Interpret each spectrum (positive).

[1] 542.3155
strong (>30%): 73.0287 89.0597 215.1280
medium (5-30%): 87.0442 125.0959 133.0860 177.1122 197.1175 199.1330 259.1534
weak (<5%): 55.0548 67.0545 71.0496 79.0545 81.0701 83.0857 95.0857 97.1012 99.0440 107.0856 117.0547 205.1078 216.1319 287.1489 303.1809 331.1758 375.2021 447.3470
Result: Ion C24H48NO12+, likely [M+NH4]+ of C24H44O12; structure open. Estimated probability 0.95. Retention time: 4.4 min.

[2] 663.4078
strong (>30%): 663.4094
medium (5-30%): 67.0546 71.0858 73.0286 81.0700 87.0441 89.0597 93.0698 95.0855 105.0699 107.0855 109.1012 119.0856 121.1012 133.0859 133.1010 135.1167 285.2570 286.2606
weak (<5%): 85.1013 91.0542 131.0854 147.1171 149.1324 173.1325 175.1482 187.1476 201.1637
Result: Level 4: C37H58O10 | [M+H]+. Retention time: 7.3 min.

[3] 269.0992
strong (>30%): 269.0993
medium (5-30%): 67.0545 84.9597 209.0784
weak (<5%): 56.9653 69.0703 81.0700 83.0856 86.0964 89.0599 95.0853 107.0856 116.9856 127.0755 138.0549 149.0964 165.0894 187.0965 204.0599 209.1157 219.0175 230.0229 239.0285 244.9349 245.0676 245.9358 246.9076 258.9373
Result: Ion C11H18NaO6+, likely [M+Na]+ of C11H18O6; structure open. Class: Carboxylic acids and derivatives. Estimated probability 0.98. Retention time: 3.5 min.
Possible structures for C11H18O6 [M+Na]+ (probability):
  [3-acetyloxy-2-(acetyloxymethyl)-2-methylpropyl] acetate, CC(=O)OCC(C)(COC(C)=O)COC(C)=O (0.10)
  [4-acetyloxy-3-(acetyloxymethyl)butyl] acetate, CC(=O)OCCC(COC(C)=O)COC(C)=O (0.05)
  not listed (0.85)

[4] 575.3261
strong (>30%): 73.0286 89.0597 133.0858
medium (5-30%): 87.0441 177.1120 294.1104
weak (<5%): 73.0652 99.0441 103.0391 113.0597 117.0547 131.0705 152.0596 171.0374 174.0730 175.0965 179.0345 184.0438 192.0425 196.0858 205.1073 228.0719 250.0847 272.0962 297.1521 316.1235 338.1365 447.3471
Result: Ion C25H51O14+, likely [M+H]+ of C25H50O14; structure open. Class: Carboxylic acids and derivatives. Estimated probability 0.93. Retention time: 3.3 min.
Possible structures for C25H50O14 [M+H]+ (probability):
  O=COCCOCCOCCOCCOCCOCCOCCOCCOCCOCCOCCOCCO (in silico) (0.16)
  O=C(O)CCOCCOCCOCCOCCOCCOCCOCCOCCOCCOCCOCCO (0.06)
  COC(=O)COCCOCCOCCOCCOCCOCCOCCOCCOCCOCCOCCO (0.04)
  not listed (0.74)

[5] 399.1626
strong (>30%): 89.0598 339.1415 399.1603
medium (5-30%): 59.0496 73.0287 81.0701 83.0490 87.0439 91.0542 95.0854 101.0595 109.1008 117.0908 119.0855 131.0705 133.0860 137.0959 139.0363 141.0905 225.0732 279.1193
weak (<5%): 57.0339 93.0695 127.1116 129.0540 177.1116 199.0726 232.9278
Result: Ion C17H28NaO9+, likely [M+Na]+ of C17H28O9; structure open. Estimated probability 0.93. Retention time: 3.8 min.

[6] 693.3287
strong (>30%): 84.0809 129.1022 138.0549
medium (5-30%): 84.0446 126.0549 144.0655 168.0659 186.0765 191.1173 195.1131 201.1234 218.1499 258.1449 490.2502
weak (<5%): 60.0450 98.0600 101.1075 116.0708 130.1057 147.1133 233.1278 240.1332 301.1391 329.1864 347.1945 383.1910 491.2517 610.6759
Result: Ion C28H49N6O14+, likely [M+H]+ of C28H48N6O14; structure open. Class: Carboxylic acids and derivatives. Estimated probability 1.00. Retention time: 0.4 min.
Possible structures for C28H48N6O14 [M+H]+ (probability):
  CC(=O)NC1C(O)OC(CO)C(O)C1OC(C)C(=O)NC(C)C(=O)NC(CCC(=O)NC(CCCCN)C(=O)NC(C)C(=O)O)C(=O)O (0.49)
  not listed (0.51)

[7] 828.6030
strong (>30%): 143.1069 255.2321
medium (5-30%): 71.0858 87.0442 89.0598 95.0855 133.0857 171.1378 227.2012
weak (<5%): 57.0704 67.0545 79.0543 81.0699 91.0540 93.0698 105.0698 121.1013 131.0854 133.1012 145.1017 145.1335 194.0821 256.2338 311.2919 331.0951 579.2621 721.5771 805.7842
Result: Ion C42H86NO14+, likely [M+NH4]+ of C42H82O14; structure open. Estimated probability 0.94. Retention time: 8.6 min.

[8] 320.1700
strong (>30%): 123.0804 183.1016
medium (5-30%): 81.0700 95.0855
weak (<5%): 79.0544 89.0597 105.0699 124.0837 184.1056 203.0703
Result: Ion C14H26NO7+, likely [M+NH4]+ of C14H22O7; structure open. Estimated probability 0.99. Retention time: 3.6 min.
Possible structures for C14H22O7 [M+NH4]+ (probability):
  (5,6-diacetyloxy-3,4-dimethyloxan-2-yl)methyl acetate, CC(=O)OCC1OC(OC(C)=O)C(OC(C)=O)C(C)C1C (0.13)
  CC(=O)OCC1OC(OC(C)=O)C(C)C(OC(C)=O)C1C (0.08)
  (3,6-diacetyloxy-4,5-dimethyloxan-2-yl)methyl acetate, CC(=O)OCC1OC(OC(C)=O)C(C)C(C)C1OC(C)=O (0.06)
  (3,4-diacetyloxy-5,6-dimethyloxan-2-yl)methyl acetate, CC(=O)OCC1OC(C)C(C)C(OC(C)=O)C1OC(C)=O (0.05)
  CC(=O)OCC1OC(C)C(OC(C)=O)C(OC(C)=O)C1C (0.05)
  not listed (0.63)

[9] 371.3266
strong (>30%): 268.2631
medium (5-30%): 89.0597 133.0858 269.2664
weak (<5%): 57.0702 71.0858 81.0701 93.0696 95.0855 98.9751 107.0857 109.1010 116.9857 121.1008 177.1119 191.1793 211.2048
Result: The ion is C21H43N2O3+. Estimated probability 0.99. Retention time: 5.7 min.

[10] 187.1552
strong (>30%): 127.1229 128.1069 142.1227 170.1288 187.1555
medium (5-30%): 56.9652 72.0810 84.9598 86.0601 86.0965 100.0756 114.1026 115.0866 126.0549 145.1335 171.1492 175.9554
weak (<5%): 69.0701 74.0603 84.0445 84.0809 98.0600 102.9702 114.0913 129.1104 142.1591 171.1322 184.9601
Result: Ion C8H19N4O+, likely [M+H]+ of C8H18N4O; structure open. Class: Carboxylic acids and derivatives. Estimated probability 0.95. Retention time: 0.4 min.
Possible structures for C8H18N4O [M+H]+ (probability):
  C3:0 Agmatine, CCC(=O)NCCCCNC(=N)N (0.36)
  CC(=O)CNCCCCNC(=N)N (0.12)
  CCC(=O)NC(=N)NCCCCN (in silico) (0.04)
  not listed (0.48)

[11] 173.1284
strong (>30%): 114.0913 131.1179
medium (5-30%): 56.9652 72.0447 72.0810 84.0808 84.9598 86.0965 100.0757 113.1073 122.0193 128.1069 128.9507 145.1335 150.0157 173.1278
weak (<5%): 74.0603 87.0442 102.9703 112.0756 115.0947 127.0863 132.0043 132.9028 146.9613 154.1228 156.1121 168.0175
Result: Ion C8H17N2O2+, likely [M+H]+ of C8H16N2O2; structure open. Class: Carboxylic acids and derivatives. Estimated probability 0.95. Retention time: 0.5 min.
Possible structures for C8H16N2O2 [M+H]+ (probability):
  N-(4-acetamidobutyl)acetamide, CC(=O)NCCCCNC(C)=O (0.30)
  N-(5-formamidopentyl)acetamide, CC(=O)NCCCCCNC=O (in silico) (0.03)
  not listed (0.67)

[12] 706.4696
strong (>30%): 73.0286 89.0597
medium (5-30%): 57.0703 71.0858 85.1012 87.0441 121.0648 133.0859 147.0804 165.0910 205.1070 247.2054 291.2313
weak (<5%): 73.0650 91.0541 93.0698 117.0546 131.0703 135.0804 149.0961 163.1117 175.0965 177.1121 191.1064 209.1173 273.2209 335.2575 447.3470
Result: Ion C36H68NO12+, likely [M+NH4]+ of C36H64O12; structure open. Estimated probability 0.91. Retention time: 7.2 min.
Possible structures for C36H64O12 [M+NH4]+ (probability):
  CCCCCCCCCc1ccc(OCCOCCOCCOCCOCCOCCOCCOCCOCCOCCOC=O)cc1 (in silico) (0.15)
  CCCCCCCCCc1ccc(OCCOCCOCCOCCOCCOCCOCCOCCOCCOCC(=O)OC)cc1 (0.08)
  CCCCCCCCCc1ccc(OCCOCCOCCOCCOCCOCCOCCOCCOCCOCCC(=O)O)cc1 (0.07)
  not listed (0.70)

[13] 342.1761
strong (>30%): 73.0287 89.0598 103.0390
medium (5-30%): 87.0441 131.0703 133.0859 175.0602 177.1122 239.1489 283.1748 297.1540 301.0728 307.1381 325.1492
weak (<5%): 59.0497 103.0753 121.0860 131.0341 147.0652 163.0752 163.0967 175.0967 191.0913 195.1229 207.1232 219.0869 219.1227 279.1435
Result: Ion C13H28NO9+, likely [M+NH4]+ of C13H24O9; structure open. Estimated probability 0.96. Retention time: 2.4 min.
Possible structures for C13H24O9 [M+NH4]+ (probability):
  O=COCCOCCOCCOCCOCCOCC(=O)O (in silico) (0.09)
  O=COC(=O)COCCOCCOCCOCCOCCO (in silico) (0.06)
  not listed (0.85)

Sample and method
Sample origin: Homo sapiens
Mass spectrometer: Q Exactive
Study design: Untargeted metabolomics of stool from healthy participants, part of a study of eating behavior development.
Sample: material: stool; clinical group: healthy; extract: ethanol-water (9:1); method: C18 RP-UHPLC, Q Exactive, positive mode
Study: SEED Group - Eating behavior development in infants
